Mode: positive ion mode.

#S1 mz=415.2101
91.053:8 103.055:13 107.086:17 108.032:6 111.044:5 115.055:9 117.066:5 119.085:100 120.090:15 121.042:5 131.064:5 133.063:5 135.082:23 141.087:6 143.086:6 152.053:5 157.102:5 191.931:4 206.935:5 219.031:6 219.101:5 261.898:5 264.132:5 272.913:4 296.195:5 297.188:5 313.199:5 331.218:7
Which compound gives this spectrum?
Level 3: C22H32O6 | [M+Na]+ | CC(=O)OCC(=CC(=O)O)CCC1C(C=O)=CC(O)C2C(C)(C)CCCC12C or isomer. Retention time: 4.9 min.
Peak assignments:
119.085 = C9H11+
111.044 = C6H7O2+
107.086 = C8H11+
103.055 = C8H7+
91.053 = C7H7+

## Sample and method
Mass spectrometer: maXis
Study design: Human gastrointestinal mucosal biopsies and stool were profiled by untargeted LC-MS metabolomics. Aqueous and organic extraction fractions were measured separately.
Method: organic extract, maXis
Run type: blank
Study: Human dataset
Keywords: Human, Gastrointestinal tract
